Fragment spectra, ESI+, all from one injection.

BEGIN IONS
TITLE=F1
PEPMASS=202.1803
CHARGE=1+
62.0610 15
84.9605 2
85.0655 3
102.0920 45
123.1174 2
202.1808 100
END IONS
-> [M+H]+, C11H23NO2, OC1CC(C)(C)N(CCO)C(C)(C)C1, 4-Hydroxy-1-(2-hydroxyethyl)-2,2,6,6-tetramethylpiperidine [level 2] No standard was run, so an isomer is possible.
Fragment ions: 202.1808 = C11H24NO2+ (precursor); 123.1174 = C9H15+ loss of C2H9NO2; 102.0920 = C5H12NO+; 85.0655 = C5H9O+; 62.0610 = C2H8NO+

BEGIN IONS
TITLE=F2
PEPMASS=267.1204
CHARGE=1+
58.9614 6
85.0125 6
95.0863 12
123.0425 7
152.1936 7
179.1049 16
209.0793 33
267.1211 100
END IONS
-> Composition C12H20NaO5+; not identified further. (p = 0.92).
Fragment ions: 267.1211 = C12H20NaO5+ (precursor); 209.0793 = C9H14NaO4+ loss of C3H6O; 179.1049 = C9H16NaO2+ loss of C3H4O3; 123.0425 = C5H8NaO2+; 95.0863 = C7H11+

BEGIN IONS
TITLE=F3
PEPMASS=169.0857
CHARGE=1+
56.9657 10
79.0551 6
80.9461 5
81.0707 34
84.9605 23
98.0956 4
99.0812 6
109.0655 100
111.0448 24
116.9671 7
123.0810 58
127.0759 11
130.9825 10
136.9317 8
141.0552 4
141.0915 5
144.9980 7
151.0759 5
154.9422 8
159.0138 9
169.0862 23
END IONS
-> C9H13O3+; most likely C9H12O3 as [M+H]+. No structure assigned. (p = 0.90).
Fragment ions: 169.0862 = C9H13O3+ (precursor); 151.0759 = C9H11O2+ loss of H2O; 141.0915 = C8H13O2+ loss of CO; 141.0552 = C7H9O3+ loss of C2H4; 127.0759 = C7H11O2+ loss of C2H2O; 123.0810 = C8H11O+ loss of CH2O2; 111.0448 = C6H7O2+ loss of C3H6O; 109.0655 = C7H9O+ loss of C2H4O2; 99.0812 = C6H11O+ loss of C3H2O2; 81.0707 = C6H9+ loss of C3H4O3; 79.0551 = C6H7+ loss of C3H6O3
Candidates for C9H12O3 [M+H]+, with the chance of each: 3-methyl-2-(3-oxobutyl)-2H-furan-5-one, CC(=O)CCC1OC(=O)C=C1C, p=0.18; 3,5-dimethyl-5-(2-oxopropyl)furan-2-one, CC(=O)CC1(C)C=C(C)C(=O)O1, p=0.14; CC(=O)CCC1=C(C)COC1=O (in silico), p=0.07; CC(=O)CC1OC(=O)C(C)=C1C (in silico), p=0.03; something else, p=0.58

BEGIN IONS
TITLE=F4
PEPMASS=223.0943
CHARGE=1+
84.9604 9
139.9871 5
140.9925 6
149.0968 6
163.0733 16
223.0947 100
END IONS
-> Composition C10H16NaO4+; not identified further. (p = 0.94).
Fragment ions: 223.0947 = C10H16NaO4+ (precursor); 163.0733 = C8H12NaO2+ loss of C2H4O2; 149.0968 = C10H13O+ loss of H3NaO3

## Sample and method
MS platform: Q Exactive
Study design: Chemical standards were run on a Q Exactive to build reference MS/MS spectra for the GNPS library using the MSMS-Chooser workflow. Each run is a well of a plate holding one or more standards; no experimental groups are compared.
Material: chemical standards for GNPS library
Run type: standard
Project: MSMS-Chooser - GNPS00007
